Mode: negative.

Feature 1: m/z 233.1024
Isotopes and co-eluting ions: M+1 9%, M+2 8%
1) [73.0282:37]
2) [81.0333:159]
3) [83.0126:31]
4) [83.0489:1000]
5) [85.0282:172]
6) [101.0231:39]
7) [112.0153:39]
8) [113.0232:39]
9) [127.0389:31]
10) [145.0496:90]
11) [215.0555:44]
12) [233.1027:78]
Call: Tentative composition C10H17O6-. Confidence 0.72. Retention time: 176 s. CE 35.
Fragment ions: 81.0333 = C5H5O-; 83.0489 = C5H7O-; 85.0282 = C4H5O2-; 145.0496 = C6H9O4- (loss of C4H8O2); 233.1027 = C10H17O6- (precursor)
Structure candidates for C10H18O6 [M-H]-, most likely first: 6-[2-(2-hydroxyethoxy)ethoxy]-6-oxohexanoic acid, O=C(O)CCCCC(=O)OCCOCCO, p=0.16; 6-(2,4-dihydroxybutoxy)-6-oxohexanoic acid, O=C(O)CCCCC(=O)OCC(O)CCO, p=0.03; not listed, p=0.81

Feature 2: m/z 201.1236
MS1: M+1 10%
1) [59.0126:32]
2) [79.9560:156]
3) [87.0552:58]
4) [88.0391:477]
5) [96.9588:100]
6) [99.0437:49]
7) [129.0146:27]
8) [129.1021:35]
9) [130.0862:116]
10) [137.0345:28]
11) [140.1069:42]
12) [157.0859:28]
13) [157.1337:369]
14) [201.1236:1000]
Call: C9H17N2O3-; most likely C9H18N2O3 as [M-H]-. No structure assigned. Confidence 0.99. Retention time: 177 s. CE 35.
Fragment ions: 59.0126 = C2H3O2-; 87.0552 = C3H7N2O-; 88.0391 = C3H6NO2-; 99.0437 = C5H7O2-; 129.1021 = C6H13N2O- (loss of C3H4O2); 130.0862 = C6H12NO2- (loss of C3H5NO); 140.1069 = C8H14NO- (loss of CH3NO2); 157.0859 = C8H13O3- (loss of CH4N2); 157.1337 = C8H17N2O- (loss of CO2); 201.1236 = C9H17N2O3- (precursor)
Structure candidates for C9H18N2O3 [M-H]-, most likely first: Leu-ala, CC(C)CC(N)C(=O)NC(C)C(=O)O, p=0.07; H-ile-ala-oh, CCC(C)C(N)C(=O)NC(C)C(=O)O, p=0.03; not listed, p=0.90

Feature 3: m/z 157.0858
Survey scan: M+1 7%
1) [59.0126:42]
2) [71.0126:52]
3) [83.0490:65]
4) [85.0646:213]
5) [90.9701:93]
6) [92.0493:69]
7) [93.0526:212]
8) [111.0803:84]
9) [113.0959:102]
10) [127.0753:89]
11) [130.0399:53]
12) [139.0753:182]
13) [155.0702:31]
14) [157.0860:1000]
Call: The ion is C8H13O3-. Confidence 0.92. Retention time: 178 s. CE 35.
Fragment ions: 59.0126 = C2H3O2- (loss of C6H10O); 71.0126 = C3H3O2- (loss of C5H10O); 83.0490 = C5H7O- (loss of C3H6O2); 85.0646 = C5H9O- (loss of C3H4O2); 111.0803 = C7H11O- (loss of CH2O2); 113.0959 = C7H13O- (loss of CO2); 127.0753 = C7H11O2- (loss of CH2O); 139.0753 = C8H11O2- (loss of H2O); 157.0860 = C8H13O3- (precursor)

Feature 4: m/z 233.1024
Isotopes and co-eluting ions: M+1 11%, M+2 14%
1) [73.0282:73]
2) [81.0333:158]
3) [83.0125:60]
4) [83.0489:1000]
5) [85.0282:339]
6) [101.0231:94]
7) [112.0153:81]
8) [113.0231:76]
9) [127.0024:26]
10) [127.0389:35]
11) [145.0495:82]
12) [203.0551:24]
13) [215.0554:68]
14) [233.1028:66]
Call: Tentative composition C10H17O6-. Likely class: Hydroxy acids and derivatives. Confidence 0.72. Retention time: 186 s. CE 35.
Fragment ions: 73.0282 = C3H5O2-; 81.0333 = C5H5O-; 83.0125 = C4H3O2-; 83.0489 = C5H7O-; 85.0282 = C4H5O2-; 101.0231 = C4H5O3-; 113.0231 = C5H5O3-; 145.0495 = C6H9O4- (loss of C4H8O2); 233.1028 = C10H17O6- (precursor)
Structure candidates for C10H18O6 [M-H]-, most likely first: 6-[2-(2-hydroxyethoxy)ethoxy]-6-oxohexanoic acid, O=C(O)CCCCC(=O)OCCOCCO, p=0.16; 6-(2,4-dihydroxybutoxy)-6-oxohexanoic acid, O=C(O)CCCCC(=O)OCC(O)CCO, p=0.03; not listed, p=0.81

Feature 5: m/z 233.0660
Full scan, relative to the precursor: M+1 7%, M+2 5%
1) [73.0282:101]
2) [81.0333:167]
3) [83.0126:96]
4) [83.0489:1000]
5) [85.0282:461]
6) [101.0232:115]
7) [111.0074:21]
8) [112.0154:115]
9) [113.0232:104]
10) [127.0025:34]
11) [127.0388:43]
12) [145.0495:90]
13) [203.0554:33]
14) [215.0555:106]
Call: Tentative composition C9H13O7-. Confidence 0.51. Retention time: 191 s. CE 35.
Fragment ions: 73.0282 = C3H5O2-; 81.0333 = C5H5O-; 83.0126 = C4H3O2-; 83.0489 = C5H7O-; 85.0282 = C4H5O2-; 101.0232 = C4H5O3-; 112.0154 = C5H4O3-•; 113.0232 = C5H5O3-; 127.0388 = C6H7O3-; 145.0495 = C6H9O4- (loss of C3H4O3)

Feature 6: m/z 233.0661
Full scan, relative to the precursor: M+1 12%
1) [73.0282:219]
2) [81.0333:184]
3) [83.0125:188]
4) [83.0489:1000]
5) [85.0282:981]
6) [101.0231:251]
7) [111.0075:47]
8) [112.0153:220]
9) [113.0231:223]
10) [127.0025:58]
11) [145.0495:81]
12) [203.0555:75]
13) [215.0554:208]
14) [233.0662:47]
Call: Tentative composition C9H13O7-. Confidence 0.51. Retention time: 202 s. CE 35.
Fragment ions: 73.0282 = C3H5O2-; 81.0333 = C5H5O-; 83.0125 = C4H3O2-; 83.0489 = C5H7O-; 85.0282 = C4H5O2-; 101.0231 = C4H5O3-; 111.0075 = C5H3O3-; 112.0153 = C5H4O3-•; 113.0231 = C5H5O3-; 127.0025 = C5H3O4-; 145.0495 = C6H9O4- (loss of C3H4O3); 233.0662 = C9H13O7- (precursor)

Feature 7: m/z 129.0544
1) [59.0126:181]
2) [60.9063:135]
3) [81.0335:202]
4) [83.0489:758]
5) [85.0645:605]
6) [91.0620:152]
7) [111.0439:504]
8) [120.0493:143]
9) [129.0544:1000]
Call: The ion is C6H9O3-. Confidence 0.91. Retention time: 222 s. CE 35.
Fragment ions: 59.0126 = C2H3O2- (loss of C4H6O); 81.0335 = C5H5O- (loss of CH4O2); 83.0489 = C5H7O- (loss of CH2O2); 85.0645 = C5H9O- (loss of CO2); 111.0439 = C6H7O2- (loss of H2O); 129.0544 = C6H9O3- (precursor)

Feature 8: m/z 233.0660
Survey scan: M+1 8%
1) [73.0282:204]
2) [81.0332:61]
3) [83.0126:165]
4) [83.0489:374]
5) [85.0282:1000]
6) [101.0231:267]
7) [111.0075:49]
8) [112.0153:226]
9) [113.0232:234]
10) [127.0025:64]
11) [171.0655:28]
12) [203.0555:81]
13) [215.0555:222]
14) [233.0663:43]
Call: Tentative composition C9H13O7-. Confidence 0.51. Retention time: 223 s. CE 35.
Fragment ions: 73.0282 = C3H5O2-; 81.0332 = C5H5O-; 83.0126 = C4H3O2-; 83.0489 = C5H7O-; 85.0282 = C4H5O2-; 101.0231 = C4H5O3-; 111.0075 = C5H3O3-; 112.0153 = C5H4O3-•; 113.0232 = C5H5O3-; 127.0025 = C5H3O4-; 233.0663 = C9H13O7- (precursor)

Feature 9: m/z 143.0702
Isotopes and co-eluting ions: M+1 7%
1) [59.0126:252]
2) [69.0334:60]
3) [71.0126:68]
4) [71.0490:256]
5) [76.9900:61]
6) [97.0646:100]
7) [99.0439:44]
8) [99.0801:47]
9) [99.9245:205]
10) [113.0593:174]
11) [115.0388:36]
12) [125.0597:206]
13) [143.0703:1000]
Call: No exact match. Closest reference: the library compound, CCOC(=O)CCC(=O)C(=O)OCC ([M-H]- 201.0768), shifted by -58.0055 (-C2H2O2). 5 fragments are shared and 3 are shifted. That gives C7H12O3 ([M-H]-). The scaffold is a hypothesis. Retention time: 231 s. CE 35.
Fragment ions: 59.0126 = C2H3O2- (loss of C5H8O); 69.0334 = C4H5O- (loss of C3H6O2); 71.0126 = C3H3O2- (loss of C4H8O); 71.0490 = C4H7O- (loss of C3H4O2); 97.0646 = C6H9O- (loss of CH2O2); 99.0801 = C6H11O- (loss of CO2); 125.0597 = C7H9O2- (loss of H2O); 143.0703 = C7H11O3- (precursor)

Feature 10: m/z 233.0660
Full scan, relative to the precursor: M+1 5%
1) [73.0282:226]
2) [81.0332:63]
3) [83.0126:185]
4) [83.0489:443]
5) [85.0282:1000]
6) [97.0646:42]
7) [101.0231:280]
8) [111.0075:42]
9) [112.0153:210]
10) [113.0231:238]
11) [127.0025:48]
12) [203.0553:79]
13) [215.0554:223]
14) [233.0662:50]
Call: Tentative composition C9H13O7-. Confidence 0.51. Retention time: 235 s. CE 35.
Fragment ions: 73.0282 = C3H5O2-; 81.0332 = C5H5O-; 83.0126 = C4H3O2-; 83.0489 = C5H7O-; 85.0282 = C4H5O2-; 97.0646 = C6H9O-; 101.0231 = C4H5O3-; 111.0075 = C5H3O3-; 112.0153 = C5H4O3-•; 113.0231 = C5H5O3-; 127.0025 = C5H3O4-; 233.0662 = C9H13O7- (precursor)

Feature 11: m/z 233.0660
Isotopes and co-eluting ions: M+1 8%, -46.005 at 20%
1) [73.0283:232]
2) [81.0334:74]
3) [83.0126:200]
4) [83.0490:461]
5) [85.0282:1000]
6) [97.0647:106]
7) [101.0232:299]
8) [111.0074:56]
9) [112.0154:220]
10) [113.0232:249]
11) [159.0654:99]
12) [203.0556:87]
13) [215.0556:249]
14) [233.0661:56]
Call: Tentative composition C9H13O7-. Confidence 0.51. Retention time: 246 s. CE 35.
Fragment ions: 73.0283 = C3H5O2-; 81.0334 = C5H5O-; 83.0126 = C4H3O2-; 83.0490 = C5H7O-; 85.0282 = C4H5O2-; 97.0647 = C6H9O-; 101.0232 = C4H5O3-; 111.0074 = C5H3O3-; 112.0154 = C5H4O3-•; 113.0232 = C5H5O3-; 159.0654 = C7H11O4- (loss of C2H2O3); 233.0661 = C9H13O7- (precursor)

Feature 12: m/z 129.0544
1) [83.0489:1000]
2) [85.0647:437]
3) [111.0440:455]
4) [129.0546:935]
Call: The ion is C6H9O3-. Confidence 0.91. Retention time: 247 s. CE 35.
Fragment ions: 83.0489 = C5H7O- (loss of CH2O2); 85.0647 = C5H9O- (loss of CO2); 111.0440 = C6H7O2- (loss of H2O); 129.0546 = C6H9O3- (precursor)

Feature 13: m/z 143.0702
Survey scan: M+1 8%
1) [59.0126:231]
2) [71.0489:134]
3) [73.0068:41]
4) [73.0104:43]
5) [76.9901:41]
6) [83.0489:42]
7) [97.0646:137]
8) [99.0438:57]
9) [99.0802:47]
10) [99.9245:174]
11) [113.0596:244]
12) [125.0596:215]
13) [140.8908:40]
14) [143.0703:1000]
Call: The ion is C7H11O3-. Confidence 0.91. Retention time: 253 s. CE 35.
Fragment ions: 59.0126 = C2H3O2- (loss of C5H8O); 71.0489 = C4H7O- (loss of C3H4O2); 83.0489 = C5H7O- (loss of C2H4O2); 97.0646 = C6H9O- (loss of CH2O2); 99.0438 = C5H7O2- (loss of C2H4O); 99.0802 = C6H11O- (loss of CO2); 113.0596 = C6H9O2- (loss of CH2O); 125.0596 = C7H9O2- (loss of H2O); 143.0703 = C7H11O3- (precursor)

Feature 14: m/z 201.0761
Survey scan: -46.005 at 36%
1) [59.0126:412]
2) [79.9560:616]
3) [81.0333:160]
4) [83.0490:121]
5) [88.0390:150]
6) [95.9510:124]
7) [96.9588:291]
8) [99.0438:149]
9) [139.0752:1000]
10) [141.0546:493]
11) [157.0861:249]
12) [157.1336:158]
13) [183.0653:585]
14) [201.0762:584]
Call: The ion is C9H13O5-. Confidence 1.00. Retention time: 254 s. CE 35.
Fragment ions: 59.0126 = C2H3O2-; 81.0333 = C5H5O-; 83.0490 = C5H7O-; 99.0438 = C5H7O2-; 139.0752 = C8H11O2- (loss of CH2O3); 141.0546 = C7H9O3- (loss of C2H4O2); 157.0861 = C8H13O3- (loss of CO2); 201.0762 = C9H13O5- (precursor)

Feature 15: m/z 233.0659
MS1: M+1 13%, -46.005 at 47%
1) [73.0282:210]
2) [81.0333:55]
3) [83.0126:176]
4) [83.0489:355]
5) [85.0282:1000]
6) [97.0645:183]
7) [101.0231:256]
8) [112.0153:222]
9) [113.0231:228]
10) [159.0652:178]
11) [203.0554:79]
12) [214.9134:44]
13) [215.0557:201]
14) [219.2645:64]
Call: Tentative composition C9H13O7-. Confidence 0.51. Retention time: 258 s. CE 35.
Fragment ions: 73.0282 = C3H5O2-; 81.0333 = C5H5O-; 83.0126 = C4H3O2-; 83.0489 = C5H7O-; 85.0282 = C4H5O2-; 97.0645 = C6H9O-; 101.0231 = C4H5O3-; 112.0153 = C5H4O3-•; 113.0231 = C5H5O3-; 159.0652 = C7H11O4- (loss of C2H2O3)

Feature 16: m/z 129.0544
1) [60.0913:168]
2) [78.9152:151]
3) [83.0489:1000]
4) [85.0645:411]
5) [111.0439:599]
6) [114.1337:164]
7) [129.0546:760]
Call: The ion is C6H9O3-. Confidence 0.91. Retention time: 258 s. CE 35.
Fragment ions: 83.0489 = C5H7O- (loss of CH2O2); 85.0645 = C5H9O- (loss of CO2); 111.0439 = C6H7O2- (loss of H2O); 129.0546 = C6H9O3- (precursor)

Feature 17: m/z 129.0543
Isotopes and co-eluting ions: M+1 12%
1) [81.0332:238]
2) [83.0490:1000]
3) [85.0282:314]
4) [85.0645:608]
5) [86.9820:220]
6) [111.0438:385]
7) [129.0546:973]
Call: The ion is C6H9O3-. Confidence 0.91. Retention time: 270 s. CE 35.
Fragment ions: 81.0332 = C5H5O- (loss of CH4O2); 83.0490 = C5H7O- (loss of CH2O2); 85.0282 = C4H5O2- (loss of C2H4O); 85.0645 = C5H9O- (loss of CO2); 111.0438 = C6H7O2- (loss of H2O); 129.0546 = C6H9O3- (precursor)

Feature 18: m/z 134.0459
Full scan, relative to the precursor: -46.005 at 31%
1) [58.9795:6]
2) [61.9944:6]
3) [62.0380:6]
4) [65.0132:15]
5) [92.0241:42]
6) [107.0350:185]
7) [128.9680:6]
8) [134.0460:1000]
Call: The ion is C5H4N5-. Confidence 1.00. Retention time: 273 s. CE 35.
Fragment ions: 65.0132 = C3HN2- (loss of C2H3N3); 92.0241 = C4H2N3- (loss of CH2N2); 107.0350 = C4H3N4- (loss of HCN); 134.0460 = C5H4N5- (precursor)

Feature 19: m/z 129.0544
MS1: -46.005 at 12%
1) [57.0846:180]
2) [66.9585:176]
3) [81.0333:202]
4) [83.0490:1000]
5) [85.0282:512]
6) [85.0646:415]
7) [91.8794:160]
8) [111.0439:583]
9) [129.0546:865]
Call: The ion is C6H9O3-. Confidence 0.91. Retention time: 281 s. CE 35.
Fragment ions: 81.0333 = C5H5O- (loss of CH4O2); 83.0490 = C5H7O- (loss of CH2O2); 85.0282 = C4H5O2- (loss of C2H4O); 85.0646 = C5H9O- (loss of CO2); 111.0439 = C6H7O2- (loss of H2O); 129.0546 = C6H9O3- (precursor)

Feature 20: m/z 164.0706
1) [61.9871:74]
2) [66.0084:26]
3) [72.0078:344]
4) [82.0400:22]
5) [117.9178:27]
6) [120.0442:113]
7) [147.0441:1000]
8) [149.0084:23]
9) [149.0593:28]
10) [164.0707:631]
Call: Best structure, with high confidence: Phenylalanine, NC(Cc1ccccc1)C(=O)O (C9H11NO2, [M-H]-). Likely class: Carboxylic acids and derivatives. Confidence 0.96. Retention time: 351 s. CE 35.
Fragment ions: 72.0078 = C2H2NO2- (loss of C7H8); 120.0442 = C7H6NO- (loss of C2H4O); 147.0441 = C9H7O2- (loss of NH3); 164.0707 = C9H10NO2- (precursor)
Structure candidates for C9H11NO2 [M-H]-, most likely first: Phenylalanine, NC(Cc1ccccc1)C(=O)O, p=0.96; not listed, p=0.04

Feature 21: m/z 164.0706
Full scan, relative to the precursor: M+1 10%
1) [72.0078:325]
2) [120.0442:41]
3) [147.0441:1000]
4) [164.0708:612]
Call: Best structure, with high confidence: Phenylalanine, NC(Cc1ccccc1)C(=O)O (C9H11NO2, [M-H]-). Confidence 0.97. Retention time: 363 s. CE 35.
Fragment ions: 72.0078 = C2H2NO2- (loss of C7H8); 120.0442 = C7H6NO- (loss of C2H4O); 147.0441 = C9H7O2- (loss of NH3); 164.0708 = C9H10NO2- (precursor)
Structure candidates for C9H11NO2 [M-H]-, most likely first: Phenylalanine, NC(Cc1ccccc1)C(=O)O, p=0.97; not listed, p=0.03

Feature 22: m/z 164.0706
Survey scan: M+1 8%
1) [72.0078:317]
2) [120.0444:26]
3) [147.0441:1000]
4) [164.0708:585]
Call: Best structure, with high confidence: Phenylalanine, NC(Cc1ccccc1)C(=O)O (C9H11NO2, [M-H]-). Confidence 0.97. Retention time: 375 s. CE 35.
Fragment ions: 72.0078 = C2H2NO2- (loss of C7H8); 147.0441 = C9H7O2- (loss of NH3); 164.0708 = C9H10NO2- (precursor)
Structure candidates for C9H11NO2 [M-H]-, most likely first: Phenylalanine, NC(Cc1ccccc1)C(=O)O, p=0.97; not listed, p=0.03

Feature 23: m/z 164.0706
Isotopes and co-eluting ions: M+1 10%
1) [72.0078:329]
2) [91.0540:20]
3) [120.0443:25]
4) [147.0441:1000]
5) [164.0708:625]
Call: Best structure, with high confidence: Phenylalanine, NC(Cc1ccccc1)C(=O)O (C9H11NO2, [M-H]-). Confidence 0.97. Retention time: 387 s. CE 35.
Fragment ions: 72.0078 = C2H2NO2- (loss of C7H8); 147.0441 = C9H7O2- (loss of NH3); 164.0708 = C9H10NO2- (precursor)
Structure candidates for C9H11NO2 [M-H]-, most likely first: Phenylalanine, NC(Cc1ccccc1)C(=O)O, p=0.97; not listed, p=0.03

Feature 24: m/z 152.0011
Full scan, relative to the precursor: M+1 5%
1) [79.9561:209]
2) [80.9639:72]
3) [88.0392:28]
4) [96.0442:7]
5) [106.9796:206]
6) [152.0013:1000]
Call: C3H6NO4S-; most likely C3H7NO4S as [M-H]-. No structure assigned. Confidence 1.00. Retention time: 387 s. CE 35.
Fragment ions: 80.9639 = HO3S- (loss of C3H5NO); 88.0392 = C3H6NO2- (loss of O2S); 106.9796 = C2H3O3S- (loss of CH3NO); 152.0013 = C3H6NO4S- (precursor)
Structure candidates for C3H7NO4S [M-H]-, most likely first: 2-formamidoethanesulfonic acid, O=CNCCS(=O)(=O)O (in silico), p=0.19; not listed, p=0.81

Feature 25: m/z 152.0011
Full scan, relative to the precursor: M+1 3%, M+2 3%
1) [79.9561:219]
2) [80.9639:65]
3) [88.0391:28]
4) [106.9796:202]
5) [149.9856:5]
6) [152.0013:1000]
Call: C3H6NO4S-; most likely C3H7NO4S as [M-H]-. No structure assigned. Confidence 1.00. Retention time: 398 s. CE 35.
Fragment ions: 80.9639 = HO3S- (loss of C3H5NO); 88.0391 = C3H6NO2- (loss of O2S); 106.9796 = C2H3O3S- (loss of CH3NO); 152.0013 = C3H6NO4S- (precursor)
Structure candidates for C3H7NO4S [M-H]-, most likely first: 2-formamidoethanesulfonic acid, O=CNCCS(=O)(=O)O (in silico), p=0.19; not listed, p=0.81

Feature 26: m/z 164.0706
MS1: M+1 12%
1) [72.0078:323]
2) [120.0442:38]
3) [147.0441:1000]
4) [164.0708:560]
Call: Best structure, with high confidence: Phenylalanine, NC(Cc1ccccc1)C(=O)O (C9H11NO2, [M-H]-). Confidence 0.97. Retention time: 403 s. CE 35.
Fragment ions: 72.0078 = C2H2NO2- (loss of C7H8); 147.0441 = C9H7O2- (loss of NH3); 164.0708 = C9H10NO2- (precursor)
Structure candidates for C9H11NO2 [M-H]-, most likely first: Phenylalanine, NC(Cc1ccccc1)C(=O)O, p=0.97; not listed, p=0.03

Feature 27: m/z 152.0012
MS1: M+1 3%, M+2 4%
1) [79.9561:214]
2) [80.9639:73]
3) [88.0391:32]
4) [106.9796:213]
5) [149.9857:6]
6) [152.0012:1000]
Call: C3H6NO4S-; most likely C3H7NO4S as [M-H]-. No structure assigned. Confidence 1.00. Retention time: 421 s. CE 35.
Fragment ions: 80.9639 = HO3S- (loss of C3H5NO); 88.0391 = C3H6NO2- (loss of O2S); 106.9796 = C2H3O3S- (loss of CH3NO); 152.0012 = C3H6NO4S- (precursor)
Structure candidates for C3H7NO4S [M-H]-, most likely first: 2-formamidoethanesulfonic acid, O=CNCCS(=O)(=O)O (in silico), p=0.19; not listed, p=0.81

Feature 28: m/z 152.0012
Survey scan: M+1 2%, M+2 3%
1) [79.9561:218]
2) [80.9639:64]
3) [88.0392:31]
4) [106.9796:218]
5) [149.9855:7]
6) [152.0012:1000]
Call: C3H6NO4S-; most likely C3H7NO4S as [M-H]-. No structure assigned. Confidence 1.00. Retention time: 432 s. CE 35.
Fragment ions: 80.9639 = HO3S- (loss of C3H5NO); 88.0392 = C3H6NO2- (loss of O2S); 106.9796 = C2H3O3S- (loss of CH3NO); 152.0012 = C3H6NO4S- (precursor)
Structure candidates for C3H7NO4S [M-H]-, most likely first: 2-formamidoethanesulfonic acid, O=CNCCS(=O)(=O)O (in silico), p=0.19; not listed, p=0.81

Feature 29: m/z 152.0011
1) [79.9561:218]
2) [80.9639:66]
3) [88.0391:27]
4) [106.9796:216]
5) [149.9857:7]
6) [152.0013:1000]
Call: C3H6NO4S-; most likely C3H7NO4S as [M-H]-. No structure assigned. Likely class: Organic sulfonic acids and derivatives. Confidence 1.00. Retention time: 444 s. CE 35.
Fragment ions: 80.9639 = HO3S- (loss of C3H5NO); 88.0391 = C3H6NO2- (loss of O2S); 106.9796 = C2H3O3S- (loss of CH3NO); 152.0013 = C3H6NO4S- (precursor)
Structure candidates for C3H7NO4S [M-H]-, most likely first: 2-formamidoethanesulfonic acid, O=CNCCS(=O)(=O)O (in silico), p=0.19; not listed, p=0.81

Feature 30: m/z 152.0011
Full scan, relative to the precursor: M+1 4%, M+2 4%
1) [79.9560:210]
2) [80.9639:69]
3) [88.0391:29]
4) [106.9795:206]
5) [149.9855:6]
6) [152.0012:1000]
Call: C3H6NO4S-; most likely C3H7NO4S as [M-H]-. No structure assigned. Likely class: Organic sulfonic acids and derivatives. Confidence 1.00. Retention time: 456 s. CE 35.
Fragment ions: 80.9639 = HO3S- (loss of C3H5NO); 88.0391 = C3H6NO2- (loss of O2S); 106.9795 = C2H3O3S- (loss of CH3NO); 152.0012 = C3H6NO4S- (precursor)
Structure candidates for C3H7NO4S [M-H]-, most likely first: 2-formamidoethanesulfonic acid, O=CNCCS(=O)(=O)O (in silico), p=0.19; not listed, p=0.81

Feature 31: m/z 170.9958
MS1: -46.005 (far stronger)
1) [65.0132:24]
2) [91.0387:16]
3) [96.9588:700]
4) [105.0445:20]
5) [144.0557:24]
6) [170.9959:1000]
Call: The ion is C3H7O6S-. Likely class: Organic sulfuric acids and derivatives. Confidence 1.00. Retention time: 466 s. CE 35.
Fragment ions: 96.9588 = HO4S- (loss of C3H6O2); 170.9959 = C3H7O6S- (precursor)

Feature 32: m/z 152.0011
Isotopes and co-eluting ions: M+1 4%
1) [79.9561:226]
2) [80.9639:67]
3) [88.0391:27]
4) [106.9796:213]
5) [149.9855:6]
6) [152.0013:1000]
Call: C3H6NO4S-; most likely C3H7NO4S as [M-H]-. No structure assigned. Confidence 1.00. Retention time: 468 s. CE 35.
Fragment ions: 80.9639 = HO3S- (loss of C3H5NO); 88.0391 = C3H6NO2- (loss of O2S); 106.9796 = C2H3O3S- (loss of CH3NO); 152.0013 = C3H6NO4S- (precursor)
Structure candidates for C3H7NO4S [M-H]-, most likely first: 2-formamidoethanesulfonic acid, O=CNCCS(=O)(=O)O (in silico), p=0.19; not listed, p=0.81

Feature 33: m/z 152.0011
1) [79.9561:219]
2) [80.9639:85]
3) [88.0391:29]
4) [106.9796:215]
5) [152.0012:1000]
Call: C3H6NO4S-; most likely C3H7NO4S as [M-H]-. No structure assigned. Confidence 1.00. Retention time: 478 s. CE 35.
Fragment ions: 80.9639 = HO3S- (loss of C3H5NO); 88.0391 = C3H6NO2- (loss of O2S); 106.9796 = C2H3O3S- (loss of CH3NO); 152.0012 = C3H6NO4S- (precursor)
Structure candidates for C3H7NO4S [M-H]-, most likely first: 2-formamidoethanesulfonic acid, O=CNCCS(=O)(=O)O (in silico), p=0.19; not listed, p=0.81

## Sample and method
MS platform: Q Exactive
Method: HILIC negative mode DDA
Treatment: 13C7,15N-labelled homarine
Dose: 90 nM
Time: 96 hours
Latitude and longitude as deposited: 48.15 N, 123.01 W
Setting: Puget Sound seawater, 8 m depth, summer
Material: marine particulate matter on filter
Project: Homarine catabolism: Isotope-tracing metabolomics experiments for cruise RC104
